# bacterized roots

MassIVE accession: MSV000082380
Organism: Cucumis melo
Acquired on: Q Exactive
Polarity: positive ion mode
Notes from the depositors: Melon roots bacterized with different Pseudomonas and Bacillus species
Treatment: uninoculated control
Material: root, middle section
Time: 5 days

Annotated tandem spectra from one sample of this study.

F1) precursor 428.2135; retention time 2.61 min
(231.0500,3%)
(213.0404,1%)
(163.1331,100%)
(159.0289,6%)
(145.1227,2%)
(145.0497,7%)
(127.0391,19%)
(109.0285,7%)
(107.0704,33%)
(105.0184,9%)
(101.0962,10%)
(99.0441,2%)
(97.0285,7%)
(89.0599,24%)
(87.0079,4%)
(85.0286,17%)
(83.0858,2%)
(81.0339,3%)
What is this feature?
Likely formula C17H30O11 ([M+NH4]+, ion C17H34NO11+). Class: Organooxygen compounds. Estimated probability 1.00.
Assigned peaks: m/z 163.1331 C8H19O3+ | m/z 159.0289 C6H7O5+ | m/z 145.0497 C6H9O4+ | m/z 127.0391 C6H7O3+ | m/z 109.0285 C6H5O2+ | m/z 107.0704 C4H11O3+ | m/z 105.0184 C3H5O4+ | m/z 101.0962 C6H13O+ | m/z 97.0285 C5H5O2+ | m/z 89.0599 C4H9O2+ | m/z 87.0079 C3H3O3+ | m/z 85.0286 C4H5O2+
Candidates for C17H30O11 [M+NH4]+, with the chance of each: CCCCOCCOCCOC1OC(COC(=O)CC(=O)O)C(O)C(O)C1O (in silico) 0.22 | other 0.78

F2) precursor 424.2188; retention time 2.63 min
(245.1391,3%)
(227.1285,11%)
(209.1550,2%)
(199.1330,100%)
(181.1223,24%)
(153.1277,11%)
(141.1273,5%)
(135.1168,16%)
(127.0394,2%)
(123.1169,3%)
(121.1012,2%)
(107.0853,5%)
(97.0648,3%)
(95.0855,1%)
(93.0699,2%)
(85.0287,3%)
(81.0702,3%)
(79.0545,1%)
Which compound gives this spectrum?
Likely formula C18H30O10 ([M+NH4]+, ion C18H34NO10+). Class: Fatty Acyls. Estimated probability 0.92.
Assigned peaks: m/z 227.1285 C12H19O4+ (loss of C6H15NO6) | m/z 199.1330 C11H19O3+ | m/z 181.1223 C11H17O2+ | m/z 153.1277 C10H17O+ | m/z 141.1273 C9H17O+ | m/z 135.1168 C10H15+ | m/z 107.0853 C8H11+

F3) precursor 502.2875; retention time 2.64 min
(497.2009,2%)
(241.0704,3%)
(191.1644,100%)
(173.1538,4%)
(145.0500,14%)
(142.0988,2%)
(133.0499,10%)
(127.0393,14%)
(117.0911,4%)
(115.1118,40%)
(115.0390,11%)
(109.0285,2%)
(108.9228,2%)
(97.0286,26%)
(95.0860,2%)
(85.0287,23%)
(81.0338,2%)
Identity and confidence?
Likely formula C21H40O12 ([M+NH4]+, ion C21H44NO12+). Estimated probability 0.95.
Assigned peaks: m/z 191.1644 C10H23O3+ | m/z 145.0500 C6H9O4+ | m/z 133.0499 C5H9O4+ | m/z 127.0393 C6H7O3+ | m/z 115.1118 C7H15O+ | m/z 115.0390 C5H7O3+ | m/z 97.0286 C5H5O2+ | m/z 85.0287 C4H5O2+

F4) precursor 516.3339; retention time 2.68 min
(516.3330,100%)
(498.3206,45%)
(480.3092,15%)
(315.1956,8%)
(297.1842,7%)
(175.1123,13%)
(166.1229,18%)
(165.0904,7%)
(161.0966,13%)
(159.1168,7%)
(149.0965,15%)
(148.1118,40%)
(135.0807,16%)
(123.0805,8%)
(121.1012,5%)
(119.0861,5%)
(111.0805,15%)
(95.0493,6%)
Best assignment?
Composition C30H46NO6+; not identified further. Estimated probability 0.92.
Assigned peaks: m/z 516.3330 precursor | m/z 498.3206 C30H44NO5+ (loss of H2O) | m/z 315.1956 C20H27O3+ | m/z 297.1842 C20H25O2+ | m/z 175.1123 C12H15O+ | m/z 166.1229 C10H16NO+ | m/z 165.0904 C10H13O2+ | m/z 161.0966 C11H13O+ | m/z 159.1168 C12H15+ | m/z 149.0965 C10H13O+ | m/z 148.1118 C10H14N+ | m/z 135.0807 C9H11O+ | m/z 123.0805 C8H11O+ | m/z 121.1012 C9H13+ | m/z 119.0861 C9H11+ | m/z 111.0805 C7H11O+ | m/z 95.0493 C6H7O+

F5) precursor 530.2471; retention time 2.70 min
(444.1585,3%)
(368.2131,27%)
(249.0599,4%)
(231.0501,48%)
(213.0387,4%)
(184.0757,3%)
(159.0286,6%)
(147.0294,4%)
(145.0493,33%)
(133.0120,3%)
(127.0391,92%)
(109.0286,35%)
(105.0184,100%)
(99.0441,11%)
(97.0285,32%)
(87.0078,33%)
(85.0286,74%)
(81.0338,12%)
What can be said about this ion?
Likely formula C21H36O14 ([M+NH4]+, ion C21H40NO14+). Estimated probability 0.96.
Assigned peaks: m/z 231.0501 C9H11O7+ | m/z 159.0286 C6H7O5+ | m/z 145.0493 C6H9O4+ | m/z 127.0391 C6H7O3+ | m/z 109.0286 C6H5O2+ | m/z 105.0184 C3H5O4+ | m/z 99.0441 C5H7O2+ | m/z 97.0285 C5H5O2+ | m/z 87.0078 C3H3O3+ | m/z 85.0286 C4H5O2+ | m/z 81.0338 C5H5O+

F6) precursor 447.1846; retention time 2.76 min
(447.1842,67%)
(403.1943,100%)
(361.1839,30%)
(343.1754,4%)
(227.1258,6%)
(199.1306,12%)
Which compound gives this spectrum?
Likely formula C18H32O11 ([M+Na]+, ion C18H32NaO11+). Estimated probability 0.95.
Assigned peaks: m/z 447.1842 precursor | m/z 403.1943 C17H32NaO9+ (loss of CO2) | m/z 361.1839 C15H30NaO8+ (loss of C3H2O3) | m/z 343.1754 C17H27O7+ (loss of CH5NaO4) | m/z 227.1258 C10H20NaO4+ | m/z 199.1306 C9H20NaO3+

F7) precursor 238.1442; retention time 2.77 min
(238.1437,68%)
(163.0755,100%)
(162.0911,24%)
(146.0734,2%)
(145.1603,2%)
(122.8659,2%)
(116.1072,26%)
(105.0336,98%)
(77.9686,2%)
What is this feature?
Likely formula C13H19NO3 ([M+H]+, ion C13H20NO3+). Class: Benzene and substituted derivatives. Estimated probability 0.97.
Assigned peaks: m/z 238.1437 precursor | m/z 163.0755 C10H11O2+ (loss of C3H9NO) | m/z 162.0911 C10H12NO+ (loss of C3H8O2) | m/z 116.1072 C6H14NO+ (loss of C7H6O2) | m/z 105.0336 C7H5O+ (loss of C6H15NO2)
Candidates for C13H19NO3 [M+H]+, with the chance of each: N,N-bis(1-hydroxypropan-2-yl)benzamide, CC(CO)N(C(=O)c1ccccc1)C(C)CO 0.19 | O=C(c1ccccc1)N(CCCO)CCCO (in silico) 0.04 | other 0.77

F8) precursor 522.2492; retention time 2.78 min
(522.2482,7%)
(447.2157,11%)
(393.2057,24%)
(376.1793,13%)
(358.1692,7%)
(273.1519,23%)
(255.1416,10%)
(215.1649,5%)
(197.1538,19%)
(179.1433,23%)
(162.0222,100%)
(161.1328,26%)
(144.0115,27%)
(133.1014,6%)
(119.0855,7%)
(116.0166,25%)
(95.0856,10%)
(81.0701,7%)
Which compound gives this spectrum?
Likely formula C22H39N3O9S ([M+H]+, ion C22H40N3O9S+). Class: Carboxylic acids and derivatives. Estimated probability 0.99.
Assigned peaks: m/z 522.2482 precursor | m/z 447.2157 C20H35N2O7S+ (loss of C2H5NO2) | m/z 393.2057 C17H33N2O6S+ (loss of C5H7NO3) | m/z 376.1793 C17H30NO6S+ (loss of C5H10N2O3) | m/z 358.1692 C17H28NO5S+ (loss of C5H12N2O4) | m/z 273.1519 C14H25O3S+ | m/z 255.1416 C14H23O2S+ | m/z 215.1649 C12H23O3+ | m/z 197.1538 C12H21O2+ | m/z 179.1433 C12H19O+ | m/z 162.0222 C5H8NO3S+ | m/z 161.1328 C12H17+ | m/z 144.0115 C5H6NO2S+ | m/z 133.1014 C10H13+ | m/z 119.0855 C9H11+ | m/z 116.0166 C4H6NOS+ | m/z 95.0856 C7H11+ | m/z 81.0701 C6H9+
Candidates for C22H39N3O9S [M+H]+, with the chance of each: NC(CCC(=O)NC(CSC(CCCCCCCCCO)CC(=O)O)C(=O)NCC(=O)O)C(=O)O (in silico) 0.17 | other 0.83
